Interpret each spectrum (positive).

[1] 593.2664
593.275:38[C24H41N4O13+ (precursor)] 473.227:82 433.217:40 432.218:142 431.215:598 345.182:78 344.182:722[C15H26N3O6+] 314.136:75[C13H20N3O6+] 243.100:51[C10H15N2O5+] 232.137:133 231.135:999[C10H19N2O4+] 227.103:63[C10H15N2O4+] 215.103:104[C9H15N2O4+] 202.090:95 201.087:799[C8H13N2O4+] 174.092:49[C11H12NO+] 173.093:708[C7H13N2O3+] 86.061:224[C4H8NO+]
Result: C24H41N4O13+; most likely C24H40N4O13 as [M+H]+. No structure assigned. Likely class: Carboxylic acids and derivatives. It comes off at 0.4 min.
Structure candidates for C24H40N4O13 [M+H]+, most likely first: 0.14 CC(C)C(NC(=O)C1CC(O)CN1C(=O)C1CC(O)CN1C(=O)C(N)COC1OC(CO)C(O)C(O)C1O)C(=O)O (in silico); 0.86 something else

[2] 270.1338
252.122:198 182.081:75[C9H12NO3+] 165.055:72[C9H9O3+] 160.086:34 147.042:44 136.076:221[C8H10NO+] 132.067:42[C5H10NO3+] 128.072:41[C6H10NO2+] 125.075:46 123.044:48[C7H7O2+] 122.069:99 121.066:999[C8H9O+] 120.084:39 119.050:37 103.054:72[C8H7+] 93.073:50 91.054:52[C7H7+] 77.040:51[C6H5+]
Result: Composition C13H20NO5+; not identified further. It comes off at 0.4 min.

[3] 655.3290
655.330:999[C29H47N6O11+ (precursor)] 622.025:64 559.283:266 558.279:604[C24H40N5O10+] 514.255:48 425.207:69 407.194:53 332.185:49 329.148:83 328.151:293 314.177:73[C19H24NO3+] 284.117:62 232.135:54 231.134:588 227.106:95[C11H11N6+] 187.108:53[C8H15N2O3+] 142.051:127[C6H8NO3+] 114.055:99[C5H8NO2+]
Result: C29H47N6O11+; most likely C29H46N6O11 as [M+H]+. No structure assigned. It comes off at 0.6 min.
Structure candidates for C29H46N6O11 [M+H]+, most likely first: 0.16 CC(C)C(NC(=O)C1CC(O)CN1C(=O)C(NC(=O)C1CC(O)CN1C(=O)C1CC(O)CN1C(=O)C1CCCN1)C(C)O)C(=O)O (in silico); 0.84 something else

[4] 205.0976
188.071:153[C11H10NO2+] 171.063:27 170.061:208[C11H8NO+] 160.076:26 159.093:147[C10H11N2+ tryptophan immonium] 147.065:98 146.061:842[C9H8NO+] 145.083:37 144.081:426[C10H10N+] 143.074:387[C10H9N+•] 142.066:237[C10H8N+] 132.082:278[C9H10N+ (piece *Cc1c[nH]c2ccccc12)] 130.066:172[C9H8N+ indolylmethyl (quinolinium)] 119.070:67 118.066:999[C8H8N+ (piece *c1c[nH]c2ccccc12)] 117.059:137 115.055:167[C9H7+] 91.056:53
Result: [M+H]+, C11H12N2O2, NC(Cc1c[nH]c2ccccc12)C(=O)O, Tryptophan [level 2]. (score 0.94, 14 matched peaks). It comes off at 0.9 min.

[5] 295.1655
137.083:81 136.076:999[C8H10NO+] 120.054:36 119.050:140[C8H7O+] 91.055:137[C7H7+]
Result: H-Tyr-Leu-OH, CC(C)CC(NC(=O)C(N)Cc1ccc(O)cc1)C(=O)O or a close isomer (C15H22N2O4, [M+H]+). It comes off at 2.0 min.
Structure candidates for C15H22N2O4 [M+H]+, most likely first: 0.41 H-Tyr-Leu-OH, CC(C)CC(NC(=O)C(N)Cc1ccc(O)cc1)C(=O)O; 0.09 H-Tyr-Ile-OH, CCC(C)C(NC(=O)C(N)Cc1ccc(O)cc1)C(=O)O; 0.50 something else

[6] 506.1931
478.196:173 461.167:142 433.179:117[C25H25N2O5+] 432.197:112 316.143:181[C17H20N2O4+•] 315.134:999[C14H21NO7+•] 298.106:329[C12H16N3O6+] 270.134:168 269.129:829[C16H17N2O2+] 254.118:408[C16H16NO2+] 252.102:133[C16H14NO2+] 173.090:108 136.077:478[C8H10NO+] 135.069:104[C8H9NO+•] 129.103:155[C6H13N2O+] 120.081:115[C8H10N+] 119.074:198[C8H9N+•] 86.097:140[C5H12N+]
Result: C27H28N3O7+; most likely C27H27N3O7 as [M+H]+. No structure assigned. Likely class: Carboxylic acids and derivatives. It comes off at 2.7 min.
Structure candidates for C27H27N3O7 [M+H]+, most likely first: 0.14 NC1Cc2ccc(O)c(c2)Oc2ccc(cc2)CC(C(=O)O)NC(=O)C(Cc2ccc(O)cc2)NC1=O (in silico); 0.03 NC1Cc2ccc(cc2)Oc2cc(ccc2O)CC(C(=O)O)N=C(O)C(Cc2ccc(O)cc2)N=C1O (in silico); 0.83 something else

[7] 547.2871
359.171:100 287.181:159 286.177:999 262.118:97 234.124:483[C12H16N3O2+] 217.098:98[C12H13N2O2+] 189.123:159 181.050:116[C9H9O4+] 175.087:123[C10H11N2O+] 173.094:69 170.100:111 169.098:660[C8H13N2O2+] 141.103:397[C7H13N2O+] 137.061:110[C8H9O2+] 130.066:129[C9H8N+] 120.082:266[C8H10N+] 116.071:76[C5H10NO2+] 70.067:135
Result: C26H39N6O7+; most likely C26H38N6O7 as [M+H]+. No structure assigned. Likely class: Polypeptides. It comes off at 3.2 min.
Structure candidates for C26H38N6O7 [M+H]+, most likely first: 0.23 CC(NC(=O)C1CCCN1C(=O)C(Cc1ccccc1)NC(=O)C(N)CC(N)=O)C(=O)NC(C(=O)O)C(C)C (in silico); 0.77 something else

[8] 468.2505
468.249:85[C26H34N3O5+ (precursor)] 466.287:28 420.277:24 375.123:19 345.181:225 344.173:999[C19H24N2O4+•] 343.165:102 303.171:33 286.164:22 285.162:175[C17H21N2O2+] 273.161:19 271.152:25 225.139:38 180.106:45 166.089:22 164.070:23 120.081:24 86.098:20
Result: Composition C26H34N3O5+; not identified further. May be an in-source fragment. It comes off at 3.8 min.

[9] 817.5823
391.286:48[C24H39O4+] 375.281:34 374.278:244 373.274:877[C24H37O3+] 357.270:37 356.267:275 355.264:999[C24H35O2+] 338.257:56 337.253:222[C24H33O+] 319.242:45 261.185:24 247.170:54[C16H23O2+] 245.154:25 235.169:18 213.164:22 207.139:28 161.133:18 159.117:19
Result: Composition C48H81O10+; not identified further. Likely class: Steroids and steroid derivatives. It comes off at 4.3 min.
Structure candidates for C24H40O5 [2M+H]+, most likely first: 0.30 cholic acid, CC(CCC(=O)O)C1CCC2C3C(O)CC4CC(O)CCC4(C)C3CC(O)C12C; 0.70 something else

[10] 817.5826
391.288:28 375.280:47 374.277:128 373.274:588[C24H37O3+] 357.274:22 356.267:212 355.264:999[C24H35O2+] 339.260:32 338.258:42 337.254:207[C24H33O+] 319.242:33 299.198:22 261.183:29 247.173:42 207.139:31 173.093:39 167.106:28 161.135:25
Result: Composition C48H81O10+; not identified further. It comes off at 4.3 min.
Structure candidates for C24H40O5 [2M+H]+, most likely first: 0.30 cholic acid, CC(CCC(=O)O)C1CCC2C3C(O)CC4CC(O)CCC4(C)C3CC(O)C12C; 0.70 something else

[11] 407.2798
371.258:225[C24H35O3+] 354.252:279 353.248:999[C24H33O2+] 335.238:319[C24H31O+] 325.252:315 308.246:196 307.243:740[C23H31+] 243.139:383 213.164:741[C16H21+] 211.149:225[C16H19+] 199.149:251[C15H19+] 197.133:438[C15H17+] 185.134:175[C14H17+] 171.118:173[C13H15+] 159.119:280[C12H15+] 157.103:192[C12H13+] 147.118:262[C11H15+] 145.101:278[C11H13+]
Result: [M+H]+ of 3-alpha-7-beta-12-keto (C24H38O5); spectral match. CC(CCC(=O)O)C1CCC2C3C(O)CC4CC(O)CCC4(C)C3CC(=O)C12C. Class: Steroids and steroid derivatives. It comes off at 4.4 min.

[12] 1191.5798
615.395:87 458.366:70 457.367:407 440.363:83 439.359:404[C30H47O2+] 421.343:154 379.125:189[C15H23O11+] 248.090:64 247.083:999[C10H15O7+] 241.070:71 229.071:108[C10H13O6+] 188.066:70 187.061:734[C8H11O5+] 169.049:181 163.059:120 141.019:90[C6H5O4+] 127.039:372[C6H7O3+] 109.029:189[C6H5O2+]
Result: Composition C57H91O26+; not identified further. Likely class: Organooxygen compounds. It comes off at 4.4 min.

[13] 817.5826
391.285:34 375.281:13 374.278:99 373.274:365[C24H37O3+] 357.271:33 356.268:271 355.264:999[C24H35O2+] 338.257:17 337.254:70[C24H33O+] 319.243:19 247.171:10 245.155:19 241.197:15 213.165:19 207.139:10
Result: Composition C48H81O10+; not identified further. Likely class: Steroids and steroid derivatives. It comes off at 4.6 min.
Structure candidates for C24H40O5 [2M+H]+, most likely first: 0.30 cholic acid, CC(CCC(=O)O)C1CCC2C3C(O)CC4CC(O)CCC4(C)C3CC(O)C12C; 0.70 something else

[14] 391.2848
356.266:272 355.264:999[C24H35O2+] 337.252:220 319.243:129[C24H31+] 241.194:114 213.165:322[C16H21+] 207.139:142[C13H19O2+] 199.148:163[C15H19+] 173.133:167[C13H17+] 171.117:122[C13H15+] 161.134:173[C12H17+] 159.118:213[C12H15+] 147.118:251[C11H15+] 145.102:245[C11H13+] 133.101:159[C10H13+] 119.086:108[C9H11+] 107.087:157[C8H11+] 105.071:160[C8H9+]
Result: Composition C24H39O4+; not identified further. Likely class: Steroids and steroid derivatives. It comes off at 4.6 min.

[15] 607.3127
482.231:75[C26H32N3O6+] 359.162:140[C19H23N2O5+] 345.147:63[C18H21N2O5+] 305.151:274[C16H21N2O4+] 304.179:89[C14H26NO6+] 303.171:470[C17H23N2O3+] 303.137:92[C16H19N2O4+] 301.158:159[C17H21N2O3+] 291.171:85[C16H23N2O3+] 287.140:221[C16H19N2O3+] 273.159:122 245.131:64[C14H17N2O2+] 181.105:86 180.102:999[C10H14NO2+] 167.092:108 166.087:646[C9H12NO2+] 148.077:362[C9H10NO+] 124.075:100[C5H8N4+•]
Result: C33H43N4O7+; most likely C33H42N4O7 as [M+H]+. No structure assigned. Likely class: Tetrapyrroles and derivatives. It comes off at 4.8 min.

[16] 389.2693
371.259:285[C24H35O3+] 354.251:249 353.248:999[C24H33O2+] 335.237:872[C24H31O+] 317.227:349[C24H29+] 253.159:232 245.154:265[C16H21O2+] 235.149:255 227.144:314[C16H19O+] 225.164:275[C17H21+] 211.149:238[C16H19+] 209.134:260[C16H17+] 197.133:284[C15H17+] 185.133:236[C14H17+] 159.117:234[C12H15+] 157.102:332[C12H13+] 145.102:302[C11H13+] 143.087:254[C11H11+]
Result: Composition C24H37O4+; not identified further. Likely class: Steroids and steroid derivatives. It comes off at 4.9 min.

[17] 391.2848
356.267:137 355.264:999[C24H35O2+] 261.186:102[C17H25O2+] 247.172:113[C16H23O2+] 245.153:112 213.164:263 207.138:125[C13H19O2+] 199.150:107[C15H19+] 185.133:94[C14H17+] 171.117:99 161.134:210[C12H17+] 159.118:220[C12H15+] 147.117:218[C11H15+] 145.103:151[C11H13+] 135.117:101[C10H15+] 133.102:135[C10H13+] 119.087:156[C9H11+] 107.087:125[C8H11+]
Result: C24H39O4+; most likely C24H38O4 as [M+H]+. No structure assigned. It comes off at 5.2 min.
Structure candidates, most likely first: 0.16 CC(CCC(=O)O)C1CCC2C3CC(=O)C4CC(O)CCC4(C)C3CCC12C as [M+H]+; 0.06 3beta,7beta-Dihydroxychol-5-en-24-oic Acid, CC(CCC(=O)O)C1CCC2C3C(O)C=C4CC(O)CCC4(C)C3CCC12C as [M+H]+; 0.04 Muricholic acid, CC(CCC(=O)O)C1CCC2C3C(O)C(O)C4CC(O)CCC4(C)C3CCC12C as [M+H-H2O]+; 0.04 12alpha-hydroxy-3-oxo-5beta-cholan-24-oate, CC(CCC(=O)O)C1CCC2C3CCC4CC(=O)CCC4(C)C3CC(O)C12C as [M+H]+; 0.70 something else

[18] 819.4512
819.451:999[C42H68NaO14+ (precursor)] 805.528:14 468.265:21 467.269:69[C25H39O8+] 449.257:64[C25H37O7+] 431.250:29[C18H39O11+] 429.276:15 413.232:14[C23H34NaO5+] 362.085:59 361.074:179 355.263:33[C22H36NaO2+] 343.066:27 269.062:20
Result: C42H68NaO14+; most likely C42H68O14 as [M+Na]+. No structure assigned. Likely class: Prenol lipids. It comes off at 5.4 min.
Structure candidates for C42H68O14 [M+Na]+, most likely first: 0.44 Soyasaponin III, CC1(C)CC(O)C2(C)CCC3(C)C(=CCC4C5(C)CCC(OC6OC(C(=O)O)C(O)C(O)C6OC6OC(CO)C(O)C(O)C6O)C(C)(CO)C5CCC43C)C2C1; 0.09 CC1(C)CC2C3=CCC4C5(C)CCC(OC6OC(C(=O)O)C(O)C(O)C6OC6OC(CO)C(O)C(O)C6O)C(C)(CO)C5CCC4(C)C3(C)CCC2(C)CC1O; 0.07 CC1(C)CCC2(C(=O)O)CCC3(C)C(CCC4C5(C)CCCC(C)(OC6OC(C(=O)O)C(O)C(O)C6OC6OC(CO)C(O)C(O)C6O)C5CCC43C)C2(C)C1; 0.04 CC1(C)CCC2(CO)C(O)CC3(C)C(=CCC4C5(C)CCC(OC6OC(C(=O)O)C(O)C(O)C6OC6OC(CO)C(O)C(O)C6O)C(C)(C)C5CCC43C)C2C1; 0.36 something else

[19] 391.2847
355.264:999[C24H35O2+] 337.253:518[C24H33O+] 327.268:784 309.258:817[C23H33+] 215.179:787 213.164:422[C16H21+] 201.165:430[C15H21+] 199.149:559[C15H19+] 187.149:306[C14H19+] 161.133:810[C12H17+] 159.117:399[C12H15+] 149.133:334[C11H17+] 147.118:712[C11H15+] 145.102:431[C11H13+] 135.118:312[C10H15+] 133.102:330[C10H13+] 121.101:362[C9H13+] 107.087:325[C8H11+]
Result: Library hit: 12-Ketolithocholic acid; C24H38O4; [M+H]+; CC(CCC(=O)O)C1CCC2C3CCC4CC(O)CCC4(C)C3CC(=O)C12C. It comes off at 5.5 min.

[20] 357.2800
357.283:202[C24H37O2+ (precursor)] 297.207:165 215.182:182 177.165:111[C13H21+] 161.131:143 147.117:152[C11H15+] 144.103:171 133.101:118[C10H13+] 121.102:148[C9H13+] 119.086:194[C9H11+] 109.101:130[C8H13+] 107.088:211 105.069:105 97.103:323[C7H13+] 93.070:163[C7H9+] 85.030:999[C4H5O2+] 83.085:143[C6H11+] 69.072:109
Result: Composition C24H37O2+; not identified further. May be an in-source fragment. It comes off at 5.5 min.

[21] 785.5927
392.286:45 391.285:174[C24H39O4+] 375.288:89 374.277:109 373.274:369[C24H37O3+] 359.286:32 358.283:273 357.279:999[C24H37O2+] 356.268:85 355.264:289[C24H35O2+] 340.273:46 339.269:156[C24H35O+] 337.254:67[C24H33O+] 321.258:35 310.262:52 309.258:183[C23H33+] 247.171:39 135.117:37
Result: Composition C48H81O8+; not identified further. Likely class: Steroids and steroid derivatives. It comes off at 5.6 min.
Structure candidates for C24H40O4 [2M+H]+, most likely first: 0.30 Deoxycholic acid, CC(CCC(=O)O)C1CCC2C3CCC4CC(O)CCC4(C)C3CC(O)C12C; 0.13 ChenoDeoxyCholic acid, CC(CCC(=O)O)C1CCC2C3C(O)CC4CC(O)CCC4(C)C3CCC12C; 0.05 Hyodeoxycholic acid, CC(CCC(=O)O)C1CCC2C3CC(O)C4CC(O)CCC4(C)C3CCC12C; 0.04 CC(CCC(=O)O)C1CCC2C3CCC4CC(O)CCC4(C)C3C(O)CC12C; 0.03 1beta,3alpha-Dihydroxy-5beta-cholan-24-oic Acid, CC(CCC(=O)O)C1CCC2C3CCC4CC(O)CC(O)C4(C)C3CCC12C; 0.45 something else

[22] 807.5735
432.281:21 431.278:32 416.278:18 415.275:144 414.270:652 413.267:999[C24H38NaO4+] 373.273:15 355.264:11
Result: Composition C48H80NaO8+; not identified further. Likely class: Steroids and steroid derivatives. It comes off at 5.6 min.
Structure candidates for C24H40O4 [2M+Na]+, most likely first: 0.12 ChenoDeoxyCholic acid, CC(CCC(=O)O)C1CCC2C3C(O)CC4CC(O)CCC4(C)C3CCC12C; 0.09 Hyodeoxycholic acid, CC(CCC(=O)O)C1CCC2C3CC(O)C4CC(O)CCC4(C)C3CCC12C; 0.07 CC(CCC(=O)O)C1CCC2C3CCC4CC(O)CCC4(C)C3C(O)CC12C; 0.03 Isodeoxycholic acid, CC(CCC(=O)O)C1CCC2C3C(O)CC4CCCCC4(C)C3CC(O)C12C; 0.69 something else

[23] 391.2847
356.267:125 355.263:475 337.253:207[C24H33O+] 310.261:224 309.258:999[C23H33+] 227.180:150[C17H23+] 215.180:236[C16H23+] 213.164:207[C16H21+] 201.164:201[C15H21+] 199.148:276[C15H19+] 185.133:107[C14H17+] 161.133:129[C12H17+] 159.117:155[C12H15+] 149.133:271[C11H17+] 147.117:194[C11H15+] 145.102:689[C11H13+] 133.102:122[C10H13+] 107.086:115[C8H11+]
Result: Putatively 12-Ketolithocholic acid (C24H38O4, [M+H]+): CC12CCC(O)CC1CCC1C2CC(=O)C2(C)C(C(C)CCC(=O)O)CCC12. Belongs to Lipids and lipid-like molecules / Steroids and steroid derivatives. Possibly an in-source product of scan 21. It comes off at 5.7 min.

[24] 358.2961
358.296:200[C20H40NO4+ (precursor)] 299.225:125 211.150:37 197.191:100[C13H25O+] 179.058:41 145.102:37 144.104:156[C7H14NO2+] 135.114:44 133.100:46 129.079:56 86.033:49 85.030:999
Result: [M+H]+ of CAR 13:0, C20H39NO4 (rule-based lipid annotation). Branching and the place of the chain on the backbone are not determined. It comes off at 5.7 min.

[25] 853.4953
458.359:68 457.367:116 441.359:45[C26H49O5+] 440.360:75 439.352:106 421.342:65 379.125:56[C15H23O11+] 248.084:46 247.082:536[C10H15O7+] 229.070:218 223.066:64 188.063:113 187.061:999[C8H11O5+] 169.049:250 128.041:63 127.039:604[C6H7O3+] 109.029:461[C6H5O2+] 97.028:72
Result: C45H73O15+; most likely C45H72O15 as [M+H]+. No structure assigned. It comes off at 5.8 min.

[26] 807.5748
805.531:27 609.422:19 608.921:51 608.420:48 467.271:11 449.258:14 434.297:44 433.293:165 431.248:13 417.289:41 416.286:286 415.283:999[C24H40NaO4+] 412.275:12 359.286:11 358.284:62 357.280:200
Result: Composition C48H80NaO8+; not identified further. Likely class: Steroids and steroid derivatives. It comes off at 6.0 min.

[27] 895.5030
458.371:79 457.371:142[C30H49O3+] 440.358:122 439.354:266 421.351:148[C30H45O+] 290.094:90 289.092:383 230.071:74 229.071:408[C10H13O6+] 223.061:55[C11H11O5+] 219.176:58[C15H23O+] 207.176:85[C14H23O+] 170.054:238 169.051:999[C8H9O4+] 139.040:102[C7H7O3+] 135.119:81 127.040:215[C6H7O3+] 109.029:760[C6H5O2+]
Result: Composition C47H75O16+; not identified further. Likely class: Prenol lipids. It comes off at 6.2 min.

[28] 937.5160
457.366:42 440.364:22 439.359:76[C30H47O2+] 421.350:51[C30H45O+] 409.346:35 332.107:47 331.102:209 271.082:64[C12H15O7+] 263.199:19 219.174:26 215.180:18 211.062:71[C10H11O5+] 170.053:122 169.051:999[C8H9O4+] 139.041:98[C7H7O3+] 127.040:135[C6H7O3+] 110.034:41 109.029:442[C6H5O2+]
Result: Composition C49H77O17+; not identified further. It comes off at 6.6 min.

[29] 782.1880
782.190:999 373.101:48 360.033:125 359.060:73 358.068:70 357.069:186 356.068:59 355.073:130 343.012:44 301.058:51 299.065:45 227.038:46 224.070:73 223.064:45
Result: No annotation. It comes off at 10.0 min.

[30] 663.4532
663.454:217[C42H64O4P+ (precursor)] 661.478:33 609.397:53 608.392:199 607.391:460[C38H56O4P+] 553.340:65 552.333:169 551.329:717[C34H48O4P+] 497.271:56 496.268:247 495.267:999[C30H40O4P+] 440.205:99 439.204:278[C26H32O4P+] 383.138:124 311.296:72
Result: Putatively Tris(2,4-di-tert-butylphenyl)phosphate (C42H63O4P, [M+H]+): CC(C)(C)c1ccc(OP(=O)(Oc2ccc(C(C)(C)C)cc2C(C)(C)C)Oc2ccc(C(C)(C)C)cc2C(C)(C)C)c(C(C)(C)C)c1. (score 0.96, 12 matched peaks). It comes off at 11.2 min.

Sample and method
Organism: Acinonyx jubatus
Instrument: maXis
Preparation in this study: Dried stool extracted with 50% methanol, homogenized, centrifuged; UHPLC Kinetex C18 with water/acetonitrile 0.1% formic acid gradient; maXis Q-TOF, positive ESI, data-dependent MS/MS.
Material: feces
Health: healthy
Treatment: Special Beef diet
Project: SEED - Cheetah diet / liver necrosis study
